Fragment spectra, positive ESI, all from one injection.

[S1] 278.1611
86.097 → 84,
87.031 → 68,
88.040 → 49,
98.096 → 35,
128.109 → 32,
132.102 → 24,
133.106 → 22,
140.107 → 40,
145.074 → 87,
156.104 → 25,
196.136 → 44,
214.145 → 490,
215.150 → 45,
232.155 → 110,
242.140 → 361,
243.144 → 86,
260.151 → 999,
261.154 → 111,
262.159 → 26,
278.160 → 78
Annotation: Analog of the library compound (CC(C)CC(NC(C=O)C(O)C(O)C(O)CO)C(=O)O); mass difference -15.9949, -O. (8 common, 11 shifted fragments) That gives C12H23NO6 ([M+H]+). The scaffold is a hypothesis. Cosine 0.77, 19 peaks. It comes off at 1.4 min.
Peak assignments: m/z 278.160 C12H24NO6+ (precursor) | m/z 260.151 C12H22NO5+ (loss of H2O) | m/z 242.140 C12H20NO4+ (loss of 2 H2O) | m/z 232.155 C11H22NO4+ (loss of CH2O2) | m/z 214.145 C11H20NO3+ (loss of CH2O2 + H2O) | m/z 140.107 C8H14NO+ | m/z 132.102 C6H14NO2+ | m/z 128.109 C7H14NO+ | m/z 86.097 C5H12N+

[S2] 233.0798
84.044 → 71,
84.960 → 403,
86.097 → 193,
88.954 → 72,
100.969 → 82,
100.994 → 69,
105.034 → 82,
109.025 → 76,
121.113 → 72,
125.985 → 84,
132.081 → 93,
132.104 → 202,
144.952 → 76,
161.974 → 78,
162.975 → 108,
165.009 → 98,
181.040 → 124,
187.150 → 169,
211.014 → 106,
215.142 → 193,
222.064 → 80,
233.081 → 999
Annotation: Not annotated. It comes off at 1.4 min.

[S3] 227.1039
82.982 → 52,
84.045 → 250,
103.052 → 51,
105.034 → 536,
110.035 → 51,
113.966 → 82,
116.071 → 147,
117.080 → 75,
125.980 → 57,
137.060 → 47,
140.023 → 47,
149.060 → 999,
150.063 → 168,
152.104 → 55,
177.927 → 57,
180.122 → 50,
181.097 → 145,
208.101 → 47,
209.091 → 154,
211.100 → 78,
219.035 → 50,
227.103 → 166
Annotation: Best ion formula, uncertain: C10H15N2O4+. Confidence 0.86. It comes off at 1.8 min.
Peak assignments: m/z 227.103 C10H15N2O4+ (precursor) | m/z 209.091 C10H13N2O3+ (loss of H2O) | m/z 181.097 C9H13N2O2+ (loss of CH2O2) | m/z 149.060 C9H9O2+ (loss of CH6N2O2) | m/z 137.060 C8H9O2+ (loss of C2H6N2O2) | m/z 116.071 C5H10NO2+ | m/z 105.034 C7H5O+ | m/z 103.052 C3H7N2O2+ | m/z 84.045 C4H6NO+

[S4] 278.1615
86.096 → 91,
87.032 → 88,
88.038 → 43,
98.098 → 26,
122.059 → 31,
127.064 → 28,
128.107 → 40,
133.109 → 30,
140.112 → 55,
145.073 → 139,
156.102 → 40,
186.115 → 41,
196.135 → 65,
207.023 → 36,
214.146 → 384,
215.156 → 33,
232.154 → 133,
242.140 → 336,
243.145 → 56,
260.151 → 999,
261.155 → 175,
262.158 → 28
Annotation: Ion C12H24NO6+, likely [M+H]+ of C12H23NO6; structure open. Confidence 0.97. It comes off at 1.9 min.
Peak assignments: m/z 260.151 C12H22NO5+ (loss of H2O) | m/z 242.140 C12H20NO4+ (loss of 2 H2O) | m/z 232.154 C11H22NO4+ (loss of CH2O2) | m/z 214.146 C11H20NO3+ (loss of CH2O2 + H2O) | m/z 196.135 C11H18NO2+ (loss of CH6O4) | m/z 88.038 C3H6NO2+ | m/z 86.096 C5H12N+

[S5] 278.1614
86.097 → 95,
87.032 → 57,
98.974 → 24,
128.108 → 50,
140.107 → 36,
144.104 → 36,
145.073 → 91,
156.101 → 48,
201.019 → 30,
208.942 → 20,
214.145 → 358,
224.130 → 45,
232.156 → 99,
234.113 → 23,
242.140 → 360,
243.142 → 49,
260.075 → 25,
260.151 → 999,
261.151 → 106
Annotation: Ion C12H24NO6+, likely [M+H]+ of C12H23NO6; structure open. Confidence 0.97. It comes off at 2.0 min.
Peak assignments: m/z 260.151 C12H22NO5+ (loss of H2O) | m/z 242.140 C12H20NO4+ (loss of 2 H2O) | m/z 232.156 C11H22NO4+ (loss of CH2O2) | m/z 224.130 C12H18NO3+ (loss of 3 H2O) | m/z 214.145 C11H20NO3+ (loss of CH2O2 + H2O) | m/z 128.108 C7H14NO+ | m/z 86.097 C5H12N+

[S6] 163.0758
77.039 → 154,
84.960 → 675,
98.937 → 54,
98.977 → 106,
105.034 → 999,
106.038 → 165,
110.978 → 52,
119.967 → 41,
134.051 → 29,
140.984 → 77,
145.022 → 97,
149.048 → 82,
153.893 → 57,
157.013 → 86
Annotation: Ion formula C10H11O2+; adduct and structure open. Confidence 0.99. It comes off at 2.0 min.
Possible structures for C10H12O3 [M+H-H2O]+ (probability): 6% 2-hydroxypropyl benzoate, CC(O)COC(=O)c1ccccc1 | 4% 3-hydroxypropyl benzoate, O=C(OCCCO)c1ccccc1 | 90% other
Peak assignments: m/z 105.034 C7H5O+ (loss of C3H6O) | m/z 77.039 C6H5+ (loss of C4H6O2)

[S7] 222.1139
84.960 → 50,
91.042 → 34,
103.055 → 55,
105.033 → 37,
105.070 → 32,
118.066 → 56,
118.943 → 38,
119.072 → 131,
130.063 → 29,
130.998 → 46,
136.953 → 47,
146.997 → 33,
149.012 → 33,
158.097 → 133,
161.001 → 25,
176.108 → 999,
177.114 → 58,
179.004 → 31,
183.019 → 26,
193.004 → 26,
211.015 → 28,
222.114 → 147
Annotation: Ion C12H16NO3+, likely [M+H]+ of C12H15NO3; structure open. Confidence 0.91. It comes off at 2.1 min.
Possible structures for C12H15NO3 [M+H]+ (probability): 54% 2-(2-oxopropylamino)-3-phenylpropanoic acid, CC(=O)CNC(Cc1ccccc1)C(=O)O | 46% other
Peak assignments: m/z 222.114 C12H16NO3+ (precursor) | m/z 176.108 C11H14NO+ (loss of CH2O2) | m/z 158.097 C11H12N+ (loss of CH2O2 + H2O) | m/z 119.072 C5H11O3+ | m/z 118.066 C8H8N+ | m/z 103.055 C8H7+

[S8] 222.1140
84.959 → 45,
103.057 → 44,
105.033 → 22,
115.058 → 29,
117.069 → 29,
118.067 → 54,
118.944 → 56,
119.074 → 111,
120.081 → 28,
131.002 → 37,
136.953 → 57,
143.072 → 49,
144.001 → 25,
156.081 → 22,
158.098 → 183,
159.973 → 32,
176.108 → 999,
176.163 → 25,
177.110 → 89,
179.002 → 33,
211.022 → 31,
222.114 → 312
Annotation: Ion C12H16NO3+, likely [M+H]+ of C12H15NO3; structure open. Confidence 0.95. It comes off at 2.1 min.
Possible structures for C12H15NO3 [M+H]+ (probability): 17% 2-(2-oxopropylamino)-3-phenylpropanoic acid, CC(=O)CNC(Cc1ccccc1)C(=O)O | 83% other
Peak assignments: m/z 222.114 C12H16NO3+ (precursor) | m/z 176.108 C11H14NO+ (loss of CH2O2) | m/z 158.098 C11H12N+ (loss of CH2O2 + H2O) | m/z 143.072 C7H11O3+ (loss of C5H5N) | m/z 118.067 C8H8N+

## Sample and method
Organism: Homo sapiens
Mass spectrometer: maXis
Sample metadata: material: stool; recent antibiotic use: <1 month; extract: ethanol extraction; clinical group: rotavirus vaccine non-responder
Study: CMI - UVA Fecal Metabolomics 10.11.2018
Tags: CMI, GNPS, Fecal, Metabolomics
MassIVE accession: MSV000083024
